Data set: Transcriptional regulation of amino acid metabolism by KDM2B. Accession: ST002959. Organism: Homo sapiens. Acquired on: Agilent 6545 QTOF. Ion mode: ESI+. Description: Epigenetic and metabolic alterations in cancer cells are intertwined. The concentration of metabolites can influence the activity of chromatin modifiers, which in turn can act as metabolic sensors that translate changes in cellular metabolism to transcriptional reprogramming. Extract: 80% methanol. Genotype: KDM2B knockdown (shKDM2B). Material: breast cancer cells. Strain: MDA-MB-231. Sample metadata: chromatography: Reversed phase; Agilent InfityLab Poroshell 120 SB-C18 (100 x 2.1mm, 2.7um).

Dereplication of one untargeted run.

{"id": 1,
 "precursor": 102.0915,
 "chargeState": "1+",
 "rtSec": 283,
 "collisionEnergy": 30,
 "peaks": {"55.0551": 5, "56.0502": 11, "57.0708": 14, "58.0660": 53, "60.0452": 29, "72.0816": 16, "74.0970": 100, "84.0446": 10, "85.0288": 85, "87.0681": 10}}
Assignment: Ion formula C5H12NO+; adduct and structure open.
Assigned peaks: m/z 74.0970 C4H12N+ (loss of CO); m/z 72.0816 C4H10N+ (loss of CH2O); m/z 60.0452 C2H6NO+ (loss of C3H6); m/z 58.0660 C3H8N+ (loss of C2H4O); m/z 57.0708 C4H9+ (loss of CH3NO); m/z 56.0502 C3H6N+ (loss of C2H6O); m/z 55.0551 C4H7+ (loss of CH5NO)

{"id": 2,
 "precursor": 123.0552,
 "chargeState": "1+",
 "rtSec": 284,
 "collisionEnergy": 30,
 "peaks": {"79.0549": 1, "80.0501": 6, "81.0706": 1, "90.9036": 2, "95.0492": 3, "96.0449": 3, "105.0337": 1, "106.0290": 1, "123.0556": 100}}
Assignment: Ion formula C6H7N2O+; adduct and structure open. Likely class: Pyridines and derivatives.
Assigned peaks: m/z 123.0556 precursor; m/z 106.0290 C6H4NO+ (loss of NH3); m/z 96.0449 C5H6NO+ (loss of HCN); m/z 80.0501 C5H6N+ (loss of HNCO)

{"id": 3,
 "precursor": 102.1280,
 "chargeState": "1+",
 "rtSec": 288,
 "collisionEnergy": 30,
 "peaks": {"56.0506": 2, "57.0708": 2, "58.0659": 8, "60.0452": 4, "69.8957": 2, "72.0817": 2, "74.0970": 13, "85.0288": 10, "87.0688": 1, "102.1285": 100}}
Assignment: Likely formula C6H15N ([M+H]+, ion C6H16N+). Likely class: Organonitrogen compounds.
Possible structures for C6H15N [M+H]+ (probability): 0.52 Triethylamine, CCN(CC)CC; 0.05 hexylamine, CCCCCCN; 0.43 not listed
Assigned peaks: m/z 102.1285 precursor; m/z 74.0970 C4H12N+ (loss of C2H4); m/z 72.0817 C4H10N+ (loss of C2H6); m/z 58.0659 C3H8N+ (loss of C3H8); m/z 57.0708 C4H9+ (loss of C2H7N)

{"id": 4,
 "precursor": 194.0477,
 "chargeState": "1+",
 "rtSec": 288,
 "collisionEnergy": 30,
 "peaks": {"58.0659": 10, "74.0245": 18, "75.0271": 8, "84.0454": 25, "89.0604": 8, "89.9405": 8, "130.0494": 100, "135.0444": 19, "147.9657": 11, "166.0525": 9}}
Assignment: Likely formula C6H11NO4S ([M+H]+, ion C6H12NO4S+). Likely class: Carboxylic acids and derivatives.
Assigned peaks: m/z 130.0494 C5H8NO3+ (loss of CH4OS); m/z 89.0604 C4H9O2+; m/z 84.0454 C4H6NO+; m/z 74.0245 C2H4NO2+; m/z 58.0659 C3H8N+

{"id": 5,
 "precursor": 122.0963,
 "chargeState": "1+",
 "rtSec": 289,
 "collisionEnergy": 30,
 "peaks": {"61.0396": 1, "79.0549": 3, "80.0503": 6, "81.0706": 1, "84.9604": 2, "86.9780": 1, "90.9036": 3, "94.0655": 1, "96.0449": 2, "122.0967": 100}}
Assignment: Ion formula C8H12N+; adduct and structure open.
Possible structures for C8H11N [M+H]+ (probability): 0.43 2,4,6-Trimethylpyridine, Cc1cc(C)nc(C)c1; 0.57 not listed
Assigned peaks: m/z 122.0967 precursor; m/z 94.0655 C6H8N+ (loss of C2H4); m/z 81.0706 C6H9+ (loss of C2H3N); m/z 80.0503 C5H6N+ (loss of C3H6); m/z 79.0549 C6H7+ (loss of C2H5N)

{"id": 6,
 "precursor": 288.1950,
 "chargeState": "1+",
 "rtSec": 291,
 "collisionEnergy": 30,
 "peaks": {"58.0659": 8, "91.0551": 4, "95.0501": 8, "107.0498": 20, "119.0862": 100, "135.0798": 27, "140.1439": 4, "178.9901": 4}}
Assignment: Likely formula C18H22O2 ([M+NH4]+, ion C18H26NO2+). Likely class: Benzene and substituted derivatives.
Possible structures for C18H22O2 [M+NH4]+ (probability): 0.10 Dicumyl peroxide, CC(C)(OOC(C)(C)c1ccccc1)c1ccccc1; 0.90 not listed
Assigned peaks: m/z 119.0862 C9H11+; m/z 107.0498 C7H7O+; m/z 95.0501 C6H7O+

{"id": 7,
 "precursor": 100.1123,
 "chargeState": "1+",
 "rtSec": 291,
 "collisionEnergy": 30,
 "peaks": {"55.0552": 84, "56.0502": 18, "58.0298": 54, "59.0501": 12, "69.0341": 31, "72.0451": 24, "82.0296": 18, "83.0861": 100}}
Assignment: Likely formula C6H13N ([M+H]+, ion C6H14N+).
Possible structures for C6H13N [M+H]+ (probability): 0.27 Cyclohexylamine, NC1CCCCC1; 0.73 not listed
Assigned peaks: m/z 83.0861 C6H11+ (loss of NH3); m/z 56.0502 C3H6N+ (loss of C3H8); m/z 55.0552 C4H7+ (loss of C2H7N)

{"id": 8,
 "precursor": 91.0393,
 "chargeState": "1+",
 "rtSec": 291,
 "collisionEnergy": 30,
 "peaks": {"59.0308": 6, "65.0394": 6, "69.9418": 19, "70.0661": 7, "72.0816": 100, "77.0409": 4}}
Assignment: Unassigned.

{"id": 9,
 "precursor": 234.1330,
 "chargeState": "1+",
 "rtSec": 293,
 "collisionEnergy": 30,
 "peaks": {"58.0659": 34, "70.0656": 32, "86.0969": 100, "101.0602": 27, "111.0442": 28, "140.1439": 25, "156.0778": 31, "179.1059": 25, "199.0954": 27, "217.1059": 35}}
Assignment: Ion formula C10H20NO5+; adduct and structure open.
Assigned peaks: m/z 111.0442 C6H7O2+; m/z 101.0602 C5H9O2+

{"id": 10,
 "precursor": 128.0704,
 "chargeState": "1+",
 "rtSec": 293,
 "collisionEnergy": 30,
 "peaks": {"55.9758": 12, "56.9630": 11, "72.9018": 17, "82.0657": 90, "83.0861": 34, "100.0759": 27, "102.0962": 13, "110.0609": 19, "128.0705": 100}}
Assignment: Ion formula C6H10NO2+; adduct and structure open.
Assigned peaks: m/z 128.0705 precursor; m/z 110.0609 C6H8NO+ (loss of H2O); m/z 100.0759 C5H10NO+ (loss of CO); m/z 82.0657 C5H8N+ (loss of CH2O2)

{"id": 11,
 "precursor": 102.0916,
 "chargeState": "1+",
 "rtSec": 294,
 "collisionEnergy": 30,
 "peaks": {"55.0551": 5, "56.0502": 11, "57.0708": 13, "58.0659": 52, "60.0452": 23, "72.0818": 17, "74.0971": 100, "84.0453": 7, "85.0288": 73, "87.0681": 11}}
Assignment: Ion formula C5H12NO+; adduct and structure open.
Assigned peaks: m/z 74.0971 C4H12N+ (loss of CO); m/z 72.0818 C4H10N+ (loss of CH2O); m/z 60.0452 C2H6NO+ (loss of C3H6); m/z 58.0659 C3H8N+ (loss of C2H4O); m/z 57.0708 C4H9+ (loss of CH3NO); m/z 56.0502 C3H6N+ (loss of C2H6O); m/z 55.0551 C4H7+ (loss of CH5NO)

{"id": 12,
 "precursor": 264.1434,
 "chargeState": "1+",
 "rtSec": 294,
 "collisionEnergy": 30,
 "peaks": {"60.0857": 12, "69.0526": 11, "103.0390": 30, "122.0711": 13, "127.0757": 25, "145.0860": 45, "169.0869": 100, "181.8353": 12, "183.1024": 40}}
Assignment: Likely formula C11H18O6 ([M+NH4]+, ion C11H22NO6+).
Assigned peaks: m/z 183.1024 C10H15O3+ (loss of CH7NO3); m/z 169.0869 C9H13O3+ (loss of C2H9NO3); m/z 145.0860 C7H13O3+; m/z 127.0757 C7H11O2+; m/z 103.0390 C4H7O3+

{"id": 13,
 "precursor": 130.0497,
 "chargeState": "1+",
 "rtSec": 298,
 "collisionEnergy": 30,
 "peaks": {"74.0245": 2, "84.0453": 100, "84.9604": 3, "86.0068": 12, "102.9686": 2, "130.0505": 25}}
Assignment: Ion formula C5H8NO3+; adduct and structure open. Likely class: Carboxylic acids and derivatives.
Possible structures (probability): 0.30 glutamic acid, NC(CCC(=O)O)C(=O)O as [M+H-H2O]+; 0.18 Pyroglutamic acid, O=C1CCC(C(=O)O)N1 as [M+H]+; 0.06 4-hydroxy-2,3-dihydro-1H-pyrrole-2-carboxylic acid, O=C(O)C1CC(O)=CN1 as [M+H]+; 0.03 1-formylazetidine-2-carboxylic acid, O=CN1CCC1C(=O)O as [M+H]+; 0.43 not listed
Assigned peaks: m/z 130.0505 precursor; m/z 84.0453 C4H6NO+ (loss of CH2O2)

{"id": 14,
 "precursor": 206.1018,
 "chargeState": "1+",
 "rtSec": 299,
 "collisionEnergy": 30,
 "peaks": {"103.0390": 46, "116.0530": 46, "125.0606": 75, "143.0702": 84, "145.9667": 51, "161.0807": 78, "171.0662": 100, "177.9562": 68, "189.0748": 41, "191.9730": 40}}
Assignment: Ion formula C8H16NO5+; adduct and structure open.
Assigned peaks: m/z 171.0662 C8H11O4+ (loss of H2O + NH3); m/z 161.0807 C7H13O4+ (loss of CH3NO); m/z 143.0702 C7H11O3+ (loss of CH5NO2); m/z 125.0606 C7H9O2+ (loss of CH7NO3); m/z 103.0390 C4H7O3+

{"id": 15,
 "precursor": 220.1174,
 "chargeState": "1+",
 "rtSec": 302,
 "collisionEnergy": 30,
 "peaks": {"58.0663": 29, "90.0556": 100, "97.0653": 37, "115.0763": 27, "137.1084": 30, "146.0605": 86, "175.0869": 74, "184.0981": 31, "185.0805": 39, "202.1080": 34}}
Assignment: Ion formula C9H18NO5+; adduct and structure open.
Assigned peaks: m/z 202.1080 C9H16NO4+ (loss of H2O); m/z 185.0805 C9H13O4+ (loss of H2O + NH3); m/z 184.0981 C9H14NO3+ (loss of 2 H2O); m/z 115.0763 C6H11O2+; m/z 97.0653 C6H9O+; m/z 90.0556 C3H8NO2+; m/z 58.0663 C3H8N+

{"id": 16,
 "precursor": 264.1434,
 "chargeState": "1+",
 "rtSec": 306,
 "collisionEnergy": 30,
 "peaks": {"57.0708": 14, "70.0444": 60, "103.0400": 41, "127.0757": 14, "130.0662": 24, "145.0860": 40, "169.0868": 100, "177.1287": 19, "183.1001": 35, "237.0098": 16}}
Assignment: Ion formula C11H22NO6+; adduct and structure open.
Assigned peaks: m/z 169.0868 C9H13O3+ (loss of C2H9NO3); m/z 145.0860 C7H13O3+; m/z 127.0757 C7H11O2+; m/z 103.0400 C4H7O3+; m/z 57.0708 C4H9+

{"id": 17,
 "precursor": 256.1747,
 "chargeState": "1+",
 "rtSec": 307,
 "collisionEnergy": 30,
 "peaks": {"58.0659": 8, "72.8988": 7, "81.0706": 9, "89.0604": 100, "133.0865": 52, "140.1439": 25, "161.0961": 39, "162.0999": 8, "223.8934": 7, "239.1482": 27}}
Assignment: Ion formula C10H26NO6+; adduct and structure open. Likely class: Organooxygen compounds.
Assigned peaks: m/z 133.0865 C6H13O3+; m/z 89.0604 C4H9O2+; m/z 81.0706 C6H9+

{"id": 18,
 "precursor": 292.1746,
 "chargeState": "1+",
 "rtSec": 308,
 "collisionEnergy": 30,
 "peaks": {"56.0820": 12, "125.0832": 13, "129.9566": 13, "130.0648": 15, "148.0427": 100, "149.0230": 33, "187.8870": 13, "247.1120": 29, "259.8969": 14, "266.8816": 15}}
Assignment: No confident match or formula.

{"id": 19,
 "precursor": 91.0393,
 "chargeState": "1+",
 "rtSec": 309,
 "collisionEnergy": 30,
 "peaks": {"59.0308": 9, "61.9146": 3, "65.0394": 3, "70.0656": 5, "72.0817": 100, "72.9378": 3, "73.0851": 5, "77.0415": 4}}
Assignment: Unassigned.

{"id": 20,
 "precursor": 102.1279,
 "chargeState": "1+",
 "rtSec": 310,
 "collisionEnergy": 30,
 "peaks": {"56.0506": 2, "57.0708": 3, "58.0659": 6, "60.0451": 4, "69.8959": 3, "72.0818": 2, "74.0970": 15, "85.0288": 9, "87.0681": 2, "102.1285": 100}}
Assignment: Likely formula C6H15N ([M+H]+, ion C6H16N+). Likely class: Organonitrogen compounds.
Possible structures for C6H15N [M+H]+ (probability): 0.52 Triethylamine, CCN(CC)CC; 0.05 hexylamine, CCCCCCN; 0.43 not listed
Assigned peaks: m/z 102.1285 precursor; m/z 74.0970 C4H12N+ (loss of C2H4); m/z 72.0818 C4H10N+ (loss of C2H6); m/z 58.0659 C3H8N+ (loss of C3H8); m/z 57.0708 C4H9+ (loss of C2H7N)

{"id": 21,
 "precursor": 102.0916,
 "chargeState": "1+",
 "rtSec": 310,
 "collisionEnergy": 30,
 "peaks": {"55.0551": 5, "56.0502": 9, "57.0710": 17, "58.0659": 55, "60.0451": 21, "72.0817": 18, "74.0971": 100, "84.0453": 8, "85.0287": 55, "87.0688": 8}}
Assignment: Ion formula C5H12NO+; adduct and structure open.
Assigned peaks: m/z 74.0971 C4H12N+ (loss of CO); m/z 72.0817 C4H10N+ (loss of CH2O); m/z 60.0451 C2H6NO+ (loss of C3H6); m/z 58.0659 C3H8N+ (loss of C2H4O); m/z 57.0710 C4H9+ (loss of CH3NO); m/z 56.0502 C3H6N+ (loss of C2H6O); m/z 55.0551 C4H7+ (loss of CH5NO)

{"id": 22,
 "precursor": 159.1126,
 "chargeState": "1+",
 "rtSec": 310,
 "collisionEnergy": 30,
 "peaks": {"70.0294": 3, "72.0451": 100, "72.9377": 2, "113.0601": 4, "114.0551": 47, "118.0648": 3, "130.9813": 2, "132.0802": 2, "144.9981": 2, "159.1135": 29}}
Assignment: Ion formula C7H15N2O2+; adduct and structure open. May be an in-source fragment.
Assigned peaks: m/z 159.1135 precursor; m/z 114.0551 C5H8NO2+ (loss of C2H7N); m/z 72.0451 C3H6NO+ (loss of C4H9NO)

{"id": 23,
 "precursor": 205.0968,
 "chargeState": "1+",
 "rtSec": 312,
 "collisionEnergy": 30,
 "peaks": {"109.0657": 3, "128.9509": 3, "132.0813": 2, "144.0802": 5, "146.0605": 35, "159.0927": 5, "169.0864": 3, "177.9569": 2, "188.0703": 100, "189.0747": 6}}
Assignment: C11H12N2O2, seen as [M+H]+. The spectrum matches Tryptophan, NC(Cc1c[nH]c2ccccc12)C(=O)O (MSI level 2). The isomer O=C(O)CNCc1c[nH]c2ccccc12 fits about as well. Compound class: Organoheterocyclic compounds / Indoles and derivatives.
Assigned peaks: m/z 188.0703 C11H10NO2+ (loss of NH3); m/z 159.0927 C10H11N2+ (loss of CH2O2); m/z 146.0605 C9H8NO+ (loss of C2H5NO); m/z 144.0802 C10H10N+ (loss of CH3NO2); m/z 132.0813 C9H10N+ (loss of C2H3NO2)

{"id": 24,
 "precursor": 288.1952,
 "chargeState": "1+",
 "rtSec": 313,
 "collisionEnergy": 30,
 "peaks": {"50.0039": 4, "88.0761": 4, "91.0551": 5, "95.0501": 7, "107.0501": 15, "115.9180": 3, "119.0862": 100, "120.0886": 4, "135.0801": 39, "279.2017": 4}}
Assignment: Likely formula C18H22O2 ([M+NH4]+, ion C18H26NO2+). Likely class: Benzene and substituted derivatives.
Possible structures for C18H22O2 [M+NH4]+ (probability): 0.10 Dicumyl peroxide, CC(C)(OOC(C)(C)c1ccccc1)c1ccccc1; 0.90 not listed
Assigned peaks: m/z 135.0801 C9H11O+; m/z 119.0862 C9H11+; m/z 107.0501 C7H7O+; m/z 95.0501 C6H7O+; m/z 91.0551 C7H7+

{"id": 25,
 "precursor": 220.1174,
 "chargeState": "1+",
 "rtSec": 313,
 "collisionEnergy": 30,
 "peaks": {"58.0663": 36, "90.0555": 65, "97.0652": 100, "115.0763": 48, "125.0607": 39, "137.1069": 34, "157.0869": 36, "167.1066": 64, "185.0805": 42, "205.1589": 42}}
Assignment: Ion formula C9H18NO5+; adduct and structure open.
Possible structures for C9H17NO5 [M+H]+ (probability): 0.22 pantothenic acid, CC(C)(CO)C(O)C(=O)NCCC(=O)O; 0.78 not listed
Assigned peaks: m/z 185.0805 C9H13O4+ (loss of H2O + NH3); m/z 157.0869 C8H13O3+ (loss of CH5NO2); m/z 125.0607 C7H9O2+ (loss of C2H9NO3); m/z 115.0763 C6H11O2+; m/z 97.0652 C6H9O+; m/z 90.0555 C3H8NO2+; m/z 58.0663 C3H8N+

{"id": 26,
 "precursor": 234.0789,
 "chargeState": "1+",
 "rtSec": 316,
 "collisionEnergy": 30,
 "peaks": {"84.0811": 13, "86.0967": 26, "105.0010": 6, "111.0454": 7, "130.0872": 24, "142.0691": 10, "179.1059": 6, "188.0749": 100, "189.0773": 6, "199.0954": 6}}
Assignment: Likely formula C9H15NO4S ([M+H]+, ion C9H16NO4S+). Likely class: Carboxylic acids and derivatives.
Possible structures for C9H15NO4S [M+H]+ (probability): 0.15 CC(C)CC1(C(=O)O)NC(C(=O)O)CS1 (in silico); 0.85 not listed
Assigned peaks: m/z 188.0749 C8H14NO2S+ (loss of CH2O2); m/z 142.0691 C7H12NS+ (loss of C2H4O4); m/z 130.0872 C6H12NO2+; m/z 111.0454 C6H7O2+; m/z 105.0010 C3H5O2S+; m/z 86.0967 C5H12N+; m/z 84.0811 C5H10N+

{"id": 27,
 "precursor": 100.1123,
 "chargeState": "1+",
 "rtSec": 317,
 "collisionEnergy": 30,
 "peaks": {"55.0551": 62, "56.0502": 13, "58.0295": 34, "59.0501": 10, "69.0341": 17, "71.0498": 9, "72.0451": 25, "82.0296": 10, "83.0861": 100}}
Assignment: Likely formula C6H13N ([M+H]+, ion C6H14N+).
Possible structures for C6H13N [M+H]+ (probability): 0.27 Cyclohexylamine, NC1CCCCC1; 0.73 not listed
Assigned peaks: m/z 83.0861 C6H11+ (loss of NH3); m/z 56.0502 C3H6N+ (loss of C3H8); m/z 55.0551 C4H7+ (loss of C2H7N)

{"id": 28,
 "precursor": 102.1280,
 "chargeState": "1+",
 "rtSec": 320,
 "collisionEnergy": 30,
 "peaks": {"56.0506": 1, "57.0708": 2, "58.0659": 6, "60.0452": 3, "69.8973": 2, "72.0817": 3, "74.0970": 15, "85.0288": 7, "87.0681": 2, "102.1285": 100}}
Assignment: Likely formula C6H15N ([M+H]+, ion C6H16N+). Likely class: Organonitrogen compounds.
Possible structures for C6H15N [M+H]+ (probability): 0.51 Triethylamine, CCN(CC)CC; 0.05 hexylamine, CCCCCCN; 0.44 not listed
Assigned peaks: m/z 102.1285 precursor; m/z 74.0970 C4H12N+ (loss of C2H4); m/z 72.0817 C4H10N+ (loss of C2H6); m/z 58.0659 C3H8N+ (loss of C3H8); m/z 57.0708 C4H9+ (loss of C2H7N)

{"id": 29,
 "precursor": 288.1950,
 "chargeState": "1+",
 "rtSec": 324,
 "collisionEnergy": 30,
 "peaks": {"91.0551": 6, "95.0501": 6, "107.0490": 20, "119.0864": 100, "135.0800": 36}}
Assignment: Likely formula C18H22O2 ([M+NH4]+, ion C18H26NO2+). Likely class: Benzene and substituted derivatives.
Possible structures for C18H22O2 [M+NH4]+ (probability): 0.10 Dicumyl peroxide, CC(C)(OOC(C)(C)c1ccccc1)c1ccccc1; 0.90 not listed
Assigned peaks: m/z 135.0800 C9H11O+; m/z 119.0864 C9H11+; m/z 107.0490 C7H7O+; m/z 95.0501 C6H7O+; m/z 91.0551 C7H7+

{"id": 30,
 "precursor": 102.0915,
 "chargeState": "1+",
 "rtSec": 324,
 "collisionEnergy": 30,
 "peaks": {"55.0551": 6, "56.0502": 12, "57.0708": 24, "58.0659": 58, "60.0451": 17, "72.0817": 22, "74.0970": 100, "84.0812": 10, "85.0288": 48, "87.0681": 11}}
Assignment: Ion formula C5H12NO+; adduct and structure open.
Assigned peaks: m/z 84.0812 C5H10N+ (loss of H2O); m/z 74.0970 C4H12N+ (loss of CO); m/z 72.0817 C4H10N+ (loss of CH2O); m/z 60.0451 C2H6NO+ (loss of C3H6); m/z 58.0659 C3H8N+ (loss of C2H4O); m/z 57.0708 C4H9+ (loss of CH3NO); m/z 56.0502 C3H6N+ (loss of C2H6O); m/z 55.0551 C4H7+ (loss of CH5NO)

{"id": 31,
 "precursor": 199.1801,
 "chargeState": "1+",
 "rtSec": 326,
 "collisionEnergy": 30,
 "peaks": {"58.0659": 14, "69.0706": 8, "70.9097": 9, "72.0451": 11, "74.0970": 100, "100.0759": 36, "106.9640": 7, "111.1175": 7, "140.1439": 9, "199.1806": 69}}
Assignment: Likely formula C11H22N2O ([M+H]+, ion C11H23N2O+). Likely class: Organic carbonic acids and derivatives.
Possible structures for C11H22N2O [M+H]+ (probability): 0.16 3-cyclohexyl-1,1-diethylurea, CCN(CC)C(=O)NC1CCCCC1; 0.84 not listed
Assigned peaks: m/z 199.1806 precursor; m/z 140.1439 C9H18N+ (loss of C2H5NO); m/z 111.1175 C8H15+ (loss of C3H8N2O); m/z 100.0759 C5H10NO+ (loss of C6H13N); m/z 74.0970 C4H12N+; m/z 72.0451 C3H6NO+; m/z 69.0706 C5H9+; m/z 58.0659 C3H8N+

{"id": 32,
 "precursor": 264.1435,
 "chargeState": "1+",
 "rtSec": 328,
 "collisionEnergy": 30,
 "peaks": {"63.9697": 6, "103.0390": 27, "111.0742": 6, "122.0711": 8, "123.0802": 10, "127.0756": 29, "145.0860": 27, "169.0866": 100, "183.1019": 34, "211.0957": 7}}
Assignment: Likely formula C11H18O6 ([M+NH4]+, ion C11H22NO6+).
Assigned peaks: m/z 183.1019 C10H15O3+ (loss of CH7NO3); m/z 169.0866 C9H13O3+ (loss of C2H9NO3); m/z 145.0860 C7H13O3+; m/z 127.0756 C7H11O2+; m/z 123.0802 C8H11O+; m/z 103.0390 C4H7O3+

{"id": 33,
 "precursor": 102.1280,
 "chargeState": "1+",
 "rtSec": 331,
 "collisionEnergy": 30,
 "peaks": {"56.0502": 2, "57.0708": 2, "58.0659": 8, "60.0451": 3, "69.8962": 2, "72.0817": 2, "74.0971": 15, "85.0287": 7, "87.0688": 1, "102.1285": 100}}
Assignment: Likely formula C6H15N ([M+H]+, ion C6H16N+). Likely class: Organonitrogen compounds.
Possible structures for C6H15N [M+H]+ (probability): 0.52 Triethylamine, CCN(CC)CC; 0.05 hexylamine, CCCCCCN; 0.43 not listed
Assigned peaks: m/z 102.1285 precursor; m/z 74.0971 C4H12N+ (loss of C2H4); m/z 72.0817 C4H10N+ (loss of C2H6); m/z 58.0659 C3H8N+ (loss of C3H8); m/z 57.0708 C4H9+ (loss of C2H7N)

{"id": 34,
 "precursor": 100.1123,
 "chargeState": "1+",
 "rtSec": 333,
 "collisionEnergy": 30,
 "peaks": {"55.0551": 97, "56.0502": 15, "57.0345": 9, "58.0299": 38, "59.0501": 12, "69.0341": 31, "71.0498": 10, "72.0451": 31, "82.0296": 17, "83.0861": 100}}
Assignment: Likely formula C6H13N ([M+H]+, ion C6H14N+).
Possible structures for C6H13N [M+H]+ (probability): 0.27 Cyclohexylamine, NC1CCCCC1; 0.73 not listed
Assigned peaks: m/z 83.0861 C6H11+ (loss of NH3); m/z 56.0502 C3H6N+ (loss of C3H8); m/z 55.0551 C4H7+ (loss of C2H7N)

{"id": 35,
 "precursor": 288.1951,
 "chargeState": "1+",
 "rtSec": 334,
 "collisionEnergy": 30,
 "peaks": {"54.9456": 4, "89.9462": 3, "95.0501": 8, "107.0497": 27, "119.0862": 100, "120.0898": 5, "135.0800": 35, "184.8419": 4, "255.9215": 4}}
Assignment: Likely formula C18H22O2 ([M+NH4]+, ion C18H26NO2+). Likely class: Benzene and substituted derivatives.
Possible structures for C18H22O2 [M+NH4]+ (probability): 0.10 Dicumyl peroxide, CC(C)(OOC(C)(C)c1ccccc1)c1ccccc1; 0.90 not listed
Assigned peaks: m/z 135.0800 C9H11O+; m/z 119.0862 C9H11+; m/z 107.0497 C7H7O+; m/z 95.0501 C6H7O+

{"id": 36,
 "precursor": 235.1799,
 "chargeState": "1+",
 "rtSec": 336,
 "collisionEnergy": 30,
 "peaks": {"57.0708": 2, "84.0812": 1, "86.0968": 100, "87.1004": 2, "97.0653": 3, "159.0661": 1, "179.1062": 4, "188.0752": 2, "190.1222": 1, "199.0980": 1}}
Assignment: Likely formula C14H22N2O ([M+H]+, ion C14H23N2O+).
Assigned peaks: m/z 86.0968 C5H12N+

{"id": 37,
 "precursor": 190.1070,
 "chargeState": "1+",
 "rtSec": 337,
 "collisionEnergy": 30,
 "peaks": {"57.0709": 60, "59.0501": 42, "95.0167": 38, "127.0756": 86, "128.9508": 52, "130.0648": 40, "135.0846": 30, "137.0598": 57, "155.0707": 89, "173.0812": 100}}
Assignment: Ion formula C8H16NO4+; adduct and structure open.
Assigned peaks: m/z 173.0812 C8H13O4+ (loss of NH3); m/z 155.0707 C8H11O3+ (loss of H2O + NH3); m/z 137.0598 C8H9O2+ (loss of 2 H2O + NH3); m/z 127.0756 C7H11O2+ (loss of CH5NO2); m/z 59.0501 C3H7O+; m/z 57.0709 C4H9+

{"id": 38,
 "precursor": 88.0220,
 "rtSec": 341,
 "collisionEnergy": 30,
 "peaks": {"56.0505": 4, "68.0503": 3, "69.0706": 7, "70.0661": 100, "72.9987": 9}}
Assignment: Unknown.
